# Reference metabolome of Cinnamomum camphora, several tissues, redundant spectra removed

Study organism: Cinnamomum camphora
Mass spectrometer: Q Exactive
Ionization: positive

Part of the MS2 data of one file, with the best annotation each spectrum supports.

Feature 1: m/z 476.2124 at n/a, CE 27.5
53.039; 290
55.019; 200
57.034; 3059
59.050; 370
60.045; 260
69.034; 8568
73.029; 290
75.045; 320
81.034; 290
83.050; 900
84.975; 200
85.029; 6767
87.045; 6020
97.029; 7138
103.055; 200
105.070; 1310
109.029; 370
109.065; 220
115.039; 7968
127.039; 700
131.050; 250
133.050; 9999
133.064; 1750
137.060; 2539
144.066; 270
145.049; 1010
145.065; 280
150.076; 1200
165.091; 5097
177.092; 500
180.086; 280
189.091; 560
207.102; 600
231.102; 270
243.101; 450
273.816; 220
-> C21H34NO11+; most likely C21H30O11 as [M+NH4]+. No structure assigned. Estimated probability 0.98.
Peaks:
243.101: C15H15O3+
207.102: C12H15O3+
189.091: C12H13O2+
177.092: C11H13O2+
165.091: C10H13O2+
150.076: C5H12NO4+
145.049: C6H9O4+
137.060: C8H9O2+
133.064: C9H9O+
133.050: C5H9O4+
127.039: C6H7O3+
115.039: C5H7O3+
105.070: C8H9+
97.029: C5H5O2+
87.045: C4H7O2+
85.029: C4H5O2+
83.050: C5H7O+
69.034: C4H5O+
57.034: C3H5O+
Ranked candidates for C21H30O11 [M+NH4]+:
2-Methoxy-4-allylphenyl 6-O-apio-furanosyl-glucopyranoside, C=CCc1ccc(OC2OC(COC3OCC(O)(CO)C3O)C(O)C(O)C2O)c(OC)c1 (0.50)
Gein, C=CCc1ccc(OC2OC(COC3OCC(O)C(O)C3O)C(O)C(O)C2O)c(OC)c1 (0.04)
not listed (0.46)

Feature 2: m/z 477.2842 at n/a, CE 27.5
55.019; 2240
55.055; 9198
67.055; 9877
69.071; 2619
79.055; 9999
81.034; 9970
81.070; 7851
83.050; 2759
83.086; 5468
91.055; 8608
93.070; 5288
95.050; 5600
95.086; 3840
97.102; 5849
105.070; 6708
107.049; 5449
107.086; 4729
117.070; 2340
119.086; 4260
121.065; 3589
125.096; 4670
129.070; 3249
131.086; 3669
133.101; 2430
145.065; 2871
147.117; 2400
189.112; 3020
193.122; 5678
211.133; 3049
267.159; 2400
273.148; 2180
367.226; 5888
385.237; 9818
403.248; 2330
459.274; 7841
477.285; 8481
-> Ion formula C27H41O7+; adduct and structure open. Estimated probability 0.95.
Peaks:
477.285: C27H41O7+ (precursor)
459.274: C27H39O6+
403.248: C24H35O5+
385.237: C24H33O4+
273.148: C17H21O3+
267.159: C15H23O4+
211.133: C12H19O3+
193.122: C12H17O2+
189.112: C9H17O4+
147.117: C11H15+
145.065: C10H9O+
133.101: C10H13+
131.086: C10H11+
129.070: C10H9+
125.096: C8H13O+
121.065: C8H9O+
119.086: C9H11+
117.070: C9H9+
107.086: C8H11+
107.049: C7H7O+
105.070: C8H9+
97.102: C7H13+
95.086: C7H11+
95.050: C6H7O+
93.070: C7H9+
91.055: C7H7+
83.086: C6H11+
83.050: C5H7O+
81.070: C6H9+
81.034: C5H5O+
79.055: C6H7+
69.071: C5H9+
67.055: C5H7+
55.055: C4H7+
55.019: C3H3O+

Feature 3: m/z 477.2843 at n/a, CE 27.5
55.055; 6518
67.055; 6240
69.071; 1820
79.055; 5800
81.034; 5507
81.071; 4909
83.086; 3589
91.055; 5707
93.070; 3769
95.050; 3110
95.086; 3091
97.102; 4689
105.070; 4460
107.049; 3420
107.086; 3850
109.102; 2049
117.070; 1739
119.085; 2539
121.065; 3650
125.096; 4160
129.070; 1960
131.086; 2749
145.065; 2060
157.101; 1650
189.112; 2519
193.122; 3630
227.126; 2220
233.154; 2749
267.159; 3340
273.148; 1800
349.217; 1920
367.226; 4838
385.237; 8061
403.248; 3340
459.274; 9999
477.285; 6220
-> Ion formula C27H41O7+; adduct and structure open. Estimated probability 0.95.
Peaks:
477.285: C27H41O7+ (precursor)
459.274: C27H39O6+
403.248: C24H35O5+
385.237: C24H33O4+
367.226: C24H31O3+
349.217: C24H29O2+
273.148: C17H21O3+
267.159: C15H23O4+
233.154: C15H21O2+
193.122: C12H17O2+
189.112: C9H17O4+
157.101: C12H13+
145.065: C10H9O+
131.086: C10H11+
129.070: C10H9+
125.096: C8H13O+
121.065: C8H9O+
119.085: C9H11+
117.070: C9H9+
109.102: C8H13+
107.086: C8H11+
107.049: C7H7O+
105.070: C8H9+
97.102: C7H13+
95.086: C7H11+
95.050: C6H7O+
93.070: C7H9+
91.055: C7H7+
83.086: C6H11+
81.071: C6H9+
81.034: C5H5O+
79.055: C6H7+
69.071: C5H9+
67.055: C5H7+
55.055: C4H7+

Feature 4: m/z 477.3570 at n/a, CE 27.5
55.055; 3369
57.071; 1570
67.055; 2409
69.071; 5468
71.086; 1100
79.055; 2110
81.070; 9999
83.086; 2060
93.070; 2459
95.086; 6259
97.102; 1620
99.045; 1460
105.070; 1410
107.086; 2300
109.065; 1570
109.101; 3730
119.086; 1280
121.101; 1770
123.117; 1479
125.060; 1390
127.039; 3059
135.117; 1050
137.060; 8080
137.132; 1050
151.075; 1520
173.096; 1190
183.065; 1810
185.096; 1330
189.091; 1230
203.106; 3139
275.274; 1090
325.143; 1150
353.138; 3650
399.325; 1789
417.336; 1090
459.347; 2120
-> Ion formula C29H49O5+; adduct and structure open. Estimated probability 0.97.
Peaks:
459.347: C29H47O4+
417.336: C27H45O3+
399.325: C27H43O2+
275.274: C20H35+
203.106: C13H15O2+
189.091: C12H13O2+
185.096: C13H13O+
183.065: C9H11O4+
173.096: C12H13O+
151.075: C9H11O2+
137.132: C10H17+
137.060: C8H9O2+
135.117: C10H15+
127.039: C6H7O3+
125.060: C7H9O2+
123.117: C9H15+
121.101: C9H13+
119.086: C9H11+
109.101: C8H13+
109.065: C7H9O+
107.086: C8H11+
105.070: C8H9+
99.045: C5H7O2+
97.102: C7H13+
95.086: C7H11+
93.070: C7H9+
83.086: C6H11+
81.070: C6H9+
79.055: C6H7+
71.086: C5H11+
69.071: C5H9+
67.055: C5H7+
57.071: C4H9+
55.055: C4H7+

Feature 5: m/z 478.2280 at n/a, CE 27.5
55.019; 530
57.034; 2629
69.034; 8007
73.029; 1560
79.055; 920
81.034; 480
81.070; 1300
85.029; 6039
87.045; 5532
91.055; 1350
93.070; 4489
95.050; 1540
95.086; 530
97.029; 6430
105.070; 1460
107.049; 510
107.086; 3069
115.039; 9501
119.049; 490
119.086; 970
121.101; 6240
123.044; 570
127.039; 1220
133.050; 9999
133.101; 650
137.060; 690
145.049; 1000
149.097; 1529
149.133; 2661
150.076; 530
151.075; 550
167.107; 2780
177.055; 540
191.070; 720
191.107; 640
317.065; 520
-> C21H36NO11+; most likely C21H32O11 as [M+NH4]+. No structure assigned. Estimated probability 0.96.
Peaks:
191.107: C12H15O2+
191.070: C11H11O3+
177.055: C10H9O3+
167.107: C10H15O2+
151.075: C9H11O2+
150.076: C5H12NO4+
149.133: C11H17+
149.097: C10H13O+
145.049: C6H9O4+
137.060: C8H9O2+
133.101: C10H13+
133.050: C5H9O4+
127.039: C6H7O3+
123.044: C7H7O2+
121.101: C9H13+
119.086: C9H11+
119.049: C8H7O+
115.039: C5H7O3+
107.086: C8H11+
107.049: C7H7O+
105.070: C8H9+
97.029: C5H5O2+
95.086: C7H11+
95.050: C6H7O+
93.070: C7H9+
91.055: C7H7+
87.045: C4H7O2+
85.029: C4H5O2+
81.070: C6H9+
81.034: C5H5O+
79.055: C6H7+
73.029: C3H5O2+
69.034: C4H5O+
57.034: C3H5O+
55.019: C3H3O+
Ranked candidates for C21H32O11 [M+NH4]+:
CC1(C)C2CC=C(C(=O)OC3OC(COC4OCC(O)C(O)C4O)C(O)C(O)C3O)C1C2 (0.21)
C=C(C)C1CC=C(C(=O)OC2OC(COC3OCC(O)C(O)C3O)C(O)C(O)C2O)CC1 (0.09)
not listed (0.70)

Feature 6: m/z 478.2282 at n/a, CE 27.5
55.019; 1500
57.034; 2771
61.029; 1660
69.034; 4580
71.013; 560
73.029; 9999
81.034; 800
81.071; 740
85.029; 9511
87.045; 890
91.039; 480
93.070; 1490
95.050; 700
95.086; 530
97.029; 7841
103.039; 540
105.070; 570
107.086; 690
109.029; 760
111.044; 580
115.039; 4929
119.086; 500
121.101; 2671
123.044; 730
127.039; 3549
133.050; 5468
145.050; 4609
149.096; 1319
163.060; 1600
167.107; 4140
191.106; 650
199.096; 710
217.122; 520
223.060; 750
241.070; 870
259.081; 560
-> C21H36NO11+; most likely C21H32O11 as [M+NH4]+. No structure assigned. Estimated probability 0.99.
Peaks:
259.081: C11H15O7+
223.060: C11H11O5+
217.122: C14H17O2+
199.096: C10H15O4+
191.106: C12H15O2+
167.107: C10H15O2+
163.060: C6H11O5+
149.096: C10H13O+
145.050: C6H9O4+
133.050: C5H9O4+
127.039: C6H7O3+
123.044: C7H7O2+
121.101: C9H13+
119.086: C9H11+
115.039: C5H7O3+
111.044: C6H7O2+
109.029: C6H5O2+
107.086: C8H11+
105.070: C8H9+
103.039: C4H7O3+
97.029: C5H5O2+
95.086: C7H11+
95.050: C6H7O+
93.070: C7H9+
91.039: C3H7O3+
87.045: C4H7O2+
85.029: C4H5O2+
81.071: C6H9+
81.034: C5H5O+
73.029: C3H5O2+
71.013: C3H3O2+
69.034: C4H5O+
61.029: C2H5O2+
57.034: C3H5O+
55.019: C3H3O+
Ranked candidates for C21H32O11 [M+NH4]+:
CC1(C)C2CC=C(C(=O)OC3OC(COC4OCC(O)C(O)C4O)C(O)C(O)C3O)C1C2 (0.21)
C=C(C)C1CC=C(C(=O)OC2OC(COC3OCC(O)C(O)C3O)C(O)C(O)C2O)CC1 (0.09)
not listed (0.70)

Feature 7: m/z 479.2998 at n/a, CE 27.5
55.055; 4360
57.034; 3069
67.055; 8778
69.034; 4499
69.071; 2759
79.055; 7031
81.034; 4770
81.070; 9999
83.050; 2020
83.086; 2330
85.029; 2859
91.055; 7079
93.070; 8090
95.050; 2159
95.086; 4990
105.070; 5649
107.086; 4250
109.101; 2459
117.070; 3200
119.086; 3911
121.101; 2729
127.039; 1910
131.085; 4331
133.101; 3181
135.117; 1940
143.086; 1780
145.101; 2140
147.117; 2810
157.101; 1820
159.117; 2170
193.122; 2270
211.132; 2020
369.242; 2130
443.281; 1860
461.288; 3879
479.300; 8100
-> Ion formula C27H43O7+; adduct and structure open. Estimated probability 0.93.
Peaks:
479.300: C27H43O7+ (precursor)
443.281: C27H39O5+
369.242: C24H33O3+
211.132: C12H19O3+
193.122: C12H17O2+
159.117: C12H15+
157.101: C12H13+
147.117: C11H15+
145.101: C11H13+
143.086: C11H11+
135.117: C10H15+
133.101: C10H13+
131.085: C10H11+
127.039: C6H7O3+
121.101: C9H13+
119.086: C9H11+
117.070: C9H9+
109.101: C8H13+
107.086: C8H11+
105.070: C8H9+
95.086: C7H11+
95.050: C6H7O+
93.070: C7H9+
91.055: C7H7+
85.029: C4H5O2+
83.086: C6H11+
83.050: C5H7O+
81.070: C6H9+
81.034: C5H5O+
79.055: C6H7+
69.071: C5H9+
69.034: C4H5O+
67.055: C5H7+
57.034: C3H5O+
55.055: C4H7+

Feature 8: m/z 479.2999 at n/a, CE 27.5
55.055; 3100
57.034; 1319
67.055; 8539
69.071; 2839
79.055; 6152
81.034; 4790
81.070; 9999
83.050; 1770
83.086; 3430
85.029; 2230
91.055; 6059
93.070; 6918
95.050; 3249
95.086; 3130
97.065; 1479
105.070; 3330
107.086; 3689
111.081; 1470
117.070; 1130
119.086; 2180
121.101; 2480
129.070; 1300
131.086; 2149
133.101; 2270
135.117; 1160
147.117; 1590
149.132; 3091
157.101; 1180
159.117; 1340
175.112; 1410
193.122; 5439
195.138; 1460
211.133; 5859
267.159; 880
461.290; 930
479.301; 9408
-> Ion formula C27H43O7+; adduct and structure open. Estimated probability 0.93.
Peaks:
479.301: C27H43O7+ (precursor)
461.290: C27H41O6+
267.159: C15H23O4+
211.133: C12H19O3+
195.138: C12H19O2+
193.122: C12H17O2+
175.112: C12H15O+
159.117: C12H15+
157.101: C12H13+
149.132: C11H17+
147.117: C11H15+
135.117: C10H15+
133.101: C10H13+
131.086: C10H11+
129.070: C10H9+
121.101: C9H13+
119.086: C9H11+
117.070: C9H9+
111.081: C7H11O+
107.086: C8H11+
105.070: C8H9+
97.065: C6H9O+
95.086: C7H11+
95.050: C6H7O+
93.070: C7H9+
91.055: C7H7+
85.029: C4H5O2+
83.086: C6H11+
83.050: C5H7O+
81.070: C6H9+
81.034: C5H5O+
79.055: C6H7+
69.071: C5H9+
67.055: C5H7+
57.034: C3H5O+
55.055: C4H7+

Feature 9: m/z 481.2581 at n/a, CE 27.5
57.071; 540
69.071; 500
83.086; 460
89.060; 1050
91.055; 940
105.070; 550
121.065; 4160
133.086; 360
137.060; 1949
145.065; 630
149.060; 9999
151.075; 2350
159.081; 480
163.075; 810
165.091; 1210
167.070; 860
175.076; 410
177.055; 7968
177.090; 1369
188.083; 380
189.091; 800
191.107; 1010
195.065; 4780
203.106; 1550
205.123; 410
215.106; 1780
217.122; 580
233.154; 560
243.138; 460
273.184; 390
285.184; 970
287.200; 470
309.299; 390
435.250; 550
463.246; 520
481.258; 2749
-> Best ion formula, uncertain: C29H37O6+. Estimated probability 0.82.
Peaks:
481.258: C29H37O6+ (precursor)
287.200: C19H27O2+
285.184: C19H25O2+
243.138: C16H19O2+
233.154: C15H21O2+
217.122: C14H17O2+
215.106: C14H15O2+
205.123: C13H17O2+
203.106: C13H15O2+
195.065: C10H11O4+
191.107: C12H15O2+
189.091: C12H13O2+
177.090: C11H13O2+
177.055: C10H9O3+
175.076: C11H11O2+
167.070: C9H11O3+
165.091: C10H13O2+
163.075: C10H11O2+
159.081: C11H11O+
151.075: C9H11O2+
149.060: C9H9O2+
145.065: C10H9O+
137.060: C8H9O2+
121.065: C8H9O+
105.070: C8H9+
91.055: C7H7+
83.086: C6H11+
69.071: C5H9+
57.071: C4H9+

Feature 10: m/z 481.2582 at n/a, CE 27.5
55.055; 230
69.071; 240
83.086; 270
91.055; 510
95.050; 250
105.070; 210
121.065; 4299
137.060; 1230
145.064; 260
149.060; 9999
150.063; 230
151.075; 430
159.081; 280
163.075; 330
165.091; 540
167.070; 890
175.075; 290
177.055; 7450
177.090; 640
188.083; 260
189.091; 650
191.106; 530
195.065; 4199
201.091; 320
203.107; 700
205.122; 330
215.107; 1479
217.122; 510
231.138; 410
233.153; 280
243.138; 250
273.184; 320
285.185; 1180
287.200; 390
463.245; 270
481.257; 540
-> Best ion formula, uncertain: C29H37O6+. Estimated probability 0.82.
Peaks:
481.257: C29H37O6+ (precursor)
285.185: C19H25O2+
231.138: C15H19O2+
217.122: C14H17O2+
215.107: C14H15O2+
203.107: C13H15O2+
195.065: C10H11O4+
191.106: C12H15O2+
189.091: C12H13O2+
177.055: C10H9O3+
167.070: C9H11O3+
165.091: C10H13O2+
151.075: C9H11O2+
149.060: C9H9O2+
137.060: C8H9O2+
121.065: C8H9O+
91.055: C7H7+

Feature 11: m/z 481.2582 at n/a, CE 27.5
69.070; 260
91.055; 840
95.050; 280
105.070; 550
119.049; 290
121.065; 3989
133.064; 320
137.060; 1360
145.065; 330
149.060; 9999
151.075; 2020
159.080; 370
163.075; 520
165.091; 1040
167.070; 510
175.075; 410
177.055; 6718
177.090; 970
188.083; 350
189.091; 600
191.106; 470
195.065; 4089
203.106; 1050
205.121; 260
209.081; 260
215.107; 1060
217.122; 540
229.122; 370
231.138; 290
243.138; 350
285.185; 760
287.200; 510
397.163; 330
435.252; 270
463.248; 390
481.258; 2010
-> Best ion formula, uncertain: C29H37O6+. Estimated probability 0.82.
Peaks:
481.258: C29H37O6+ (precursor)
287.200: C19H27O2+
285.185: C19H25O2+
217.122: C14H17O2+
215.107: C14H15O2+
203.106: C13H15O2+
195.065: C10H11O4+
191.106: C12H15O2+
189.091: C12H13O2+
177.090: C11H13O2+
177.055: C10H9O3+
175.075: C11H11O2+
167.070: C9H11O3+
165.091: C10H13O2+
163.075: C10H11O2+
151.075: C9H11O2+
149.060: C9H9O2+
137.060: C8H9O2+
121.065: C8H9O+
105.070: C8H9+
91.055: C7H7+

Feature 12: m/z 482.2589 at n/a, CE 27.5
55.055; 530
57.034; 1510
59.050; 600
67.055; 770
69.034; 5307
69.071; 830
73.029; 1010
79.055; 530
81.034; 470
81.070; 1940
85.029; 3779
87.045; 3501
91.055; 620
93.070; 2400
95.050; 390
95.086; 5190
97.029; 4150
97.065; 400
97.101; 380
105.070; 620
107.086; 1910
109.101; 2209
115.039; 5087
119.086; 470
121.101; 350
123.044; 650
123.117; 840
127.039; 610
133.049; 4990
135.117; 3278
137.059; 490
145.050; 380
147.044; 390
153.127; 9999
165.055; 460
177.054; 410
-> C21H40NO11+; most likely C21H36O11 as [M+NH4]+. No structure assigned. Estimated probability 0.93.
Peaks:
177.054: C10H9O3+
165.055: C9H9O3+
153.127: C10H17O+
137.059: C8H9O2+
135.117: C10H15+
133.049: C5H9O4+
127.039: C6H7O3+
123.117: C9H15+
123.044: C7H7O2+
119.086: C9H11+
115.039: C5H7O3+
109.101: C8H13+
107.086: C8H11+
105.070: C8H9+
97.065: C6H9O+
97.029: C5H5O2+
95.086: C7H11+
93.070: C7H9+
91.055: C7H7+
87.045: C4H7O2+
85.029: C4H5O2+
81.070: C6H9+
81.034: C5H5O+
79.055: C6H7+
73.029: C3H5O2+
69.071: C5H9+
69.034: C4H5O+
67.055: C5H7+
59.050: C3H7O+
57.034: C3H5O+
55.055: C4H7+
Ranked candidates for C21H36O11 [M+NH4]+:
C=CC1(C)CCC(C(C)(C)OC2OC(COC3OCC(O)(CO)C3O)C(O)C(O)C2O)O1 (0.13)
CC1(C)C2CCC(O)(COC3OC(COC4OCC(O)(CO)C4O)C(O)C(O)C3O)C1C2 (0.04)
CC1(C)OC2(C)CCC1CC2OC1OC(COC2OCC(O)(CO)C2O)C(O)C(O)C1O (0.04)
Linalool oxide D 3-[apiosyl-(1->6)-glucoside], C=CC1(C)CCC(OC2OC(COC3OCC(O)(CO)C3O)C(O)C(O)C2O)C(C)(C)O1 (0.04)
not listed (0.75)

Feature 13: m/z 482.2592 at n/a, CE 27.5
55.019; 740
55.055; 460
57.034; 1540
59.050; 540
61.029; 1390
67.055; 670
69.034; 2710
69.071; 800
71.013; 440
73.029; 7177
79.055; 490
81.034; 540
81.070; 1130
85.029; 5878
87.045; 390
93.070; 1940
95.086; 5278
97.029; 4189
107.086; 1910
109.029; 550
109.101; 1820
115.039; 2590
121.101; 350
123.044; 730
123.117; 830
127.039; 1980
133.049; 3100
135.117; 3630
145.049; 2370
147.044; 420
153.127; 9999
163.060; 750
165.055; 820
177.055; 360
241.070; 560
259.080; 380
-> C21H40NO11+; most likely C21H36O11 as [M+NH4]+. No structure assigned. Estimated probability 0.97.
Peaks:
241.070: C11H13O6+
165.055: C9H9O3+
163.060: C6H11O5+
153.127: C10H17O+
147.044: C9H7O2+
145.049: C6H9O4+
135.117: C10H15+
133.049: C5H9O4+
127.039: C6H7O3+
123.117: C9H15+
123.044: C7H7O2+
115.039: C5H7O3+
109.101: C8H13+
109.029: C6H5O2+
107.086: C8H11+
97.029: C5H5O2+
95.086: C7H11+
93.070: C7H9+
85.029: C4H5O2+
81.070: C6H9+
81.034: C5H5O+
79.055: C6H7+
73.029: C3H5O2+
71.013: C3H3O2+
69.071: C5H9+
69.034: C4H5O+
67.055: C5H7+
61.029: C2H5O2+
59.050: C3H7O+
57.034: C3H5O+
55.055: C4H7+
55.019: C3H3O+

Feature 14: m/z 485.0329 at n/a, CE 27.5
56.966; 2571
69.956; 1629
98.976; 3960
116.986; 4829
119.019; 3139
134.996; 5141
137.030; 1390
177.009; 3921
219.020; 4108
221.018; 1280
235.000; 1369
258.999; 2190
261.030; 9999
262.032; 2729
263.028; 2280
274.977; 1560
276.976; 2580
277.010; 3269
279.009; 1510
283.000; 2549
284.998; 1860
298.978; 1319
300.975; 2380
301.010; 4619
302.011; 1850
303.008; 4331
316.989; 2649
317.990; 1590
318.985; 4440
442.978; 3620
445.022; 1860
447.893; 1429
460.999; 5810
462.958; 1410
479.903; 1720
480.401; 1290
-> Not annotated.

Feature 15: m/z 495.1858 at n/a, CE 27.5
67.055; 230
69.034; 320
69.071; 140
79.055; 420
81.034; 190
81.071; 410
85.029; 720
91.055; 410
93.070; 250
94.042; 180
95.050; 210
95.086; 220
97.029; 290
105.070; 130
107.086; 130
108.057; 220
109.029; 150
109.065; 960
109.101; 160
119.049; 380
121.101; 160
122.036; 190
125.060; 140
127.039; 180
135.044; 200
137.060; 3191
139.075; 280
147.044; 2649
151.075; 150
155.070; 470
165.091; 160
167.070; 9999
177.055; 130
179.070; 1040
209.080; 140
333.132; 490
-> C24H31O11+; most likely C24H30O11 as [M+H]+. No structure assigned. Likely class: Flavonoids. Estimated probability 0.88.
Peaks:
333.132: C18H21O6+
179.070: C10H11O3+
167.070: C9H11O3+
155.070: C8H11O3+
147.044: C9H7O2+
137.060: C8H9O2+
109.065: C7H9O+
91.055: C7H7+
85.029: C4H5O2+
81.071: C6H9+
79.055: C6H7+

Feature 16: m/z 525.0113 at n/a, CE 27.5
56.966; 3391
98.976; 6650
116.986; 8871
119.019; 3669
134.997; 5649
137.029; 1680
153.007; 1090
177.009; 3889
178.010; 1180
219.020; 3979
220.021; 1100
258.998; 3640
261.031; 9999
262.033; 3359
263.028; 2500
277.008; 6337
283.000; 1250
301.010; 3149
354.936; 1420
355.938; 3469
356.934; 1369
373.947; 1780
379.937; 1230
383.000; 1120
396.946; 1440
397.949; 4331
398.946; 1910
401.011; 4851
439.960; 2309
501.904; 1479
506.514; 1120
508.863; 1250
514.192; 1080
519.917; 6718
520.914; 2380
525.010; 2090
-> Unknown.

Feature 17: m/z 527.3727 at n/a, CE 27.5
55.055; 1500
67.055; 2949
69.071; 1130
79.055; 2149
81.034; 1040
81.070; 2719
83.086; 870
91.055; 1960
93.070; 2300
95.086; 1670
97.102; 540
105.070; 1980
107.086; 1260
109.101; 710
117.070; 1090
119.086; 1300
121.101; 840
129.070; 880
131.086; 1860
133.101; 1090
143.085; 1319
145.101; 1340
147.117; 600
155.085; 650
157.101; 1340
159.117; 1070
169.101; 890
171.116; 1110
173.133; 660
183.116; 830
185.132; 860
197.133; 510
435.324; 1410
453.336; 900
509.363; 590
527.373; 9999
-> Ion formula C33H51O5+; adduct and structure open. Estimated probability 0.97.
Peaks:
527.373: C33H51O5+ (precursor)
509.363: C33H49O4+
453.336: C30H45O3+
197.133: C15H17+
185.132: C14H17+
183.116: C14H15+
173.133: C13H17+
171.116: C13H15+
169.101: C13H13+
159.117: C12H15+
157.101: C12H13+
155.085: C12H11+
147.117: C11H15+
145.101: C11H13+
143.085: C11H11+
133.101: C10H13+
131.086: C10H11+
129.070: C10H9+
121.101: C9H13+
119.086: C9H11+
117.070: C9H9+
109.101: C8H13+
107.086: C8H11+
105.070: C8H9+
97.102: C7H13+
95.086: C7H11+
93.070: C7H9+
91.055: C7H7+
83.086: C6H11+
81.070: C6H9+
81.034: C5H5O+
79.055: C6H7+
69.071: C5H9+
67.055: C5H7+
55.055: C4H7+

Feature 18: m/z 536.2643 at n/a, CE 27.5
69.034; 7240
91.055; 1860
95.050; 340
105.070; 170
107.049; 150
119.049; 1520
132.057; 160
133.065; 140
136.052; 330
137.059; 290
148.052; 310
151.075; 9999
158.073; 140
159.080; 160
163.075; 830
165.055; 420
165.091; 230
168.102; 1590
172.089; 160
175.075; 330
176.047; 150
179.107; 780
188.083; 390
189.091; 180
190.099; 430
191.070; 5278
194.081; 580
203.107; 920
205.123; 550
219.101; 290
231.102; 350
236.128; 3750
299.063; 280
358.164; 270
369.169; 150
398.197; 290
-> Unassigned.
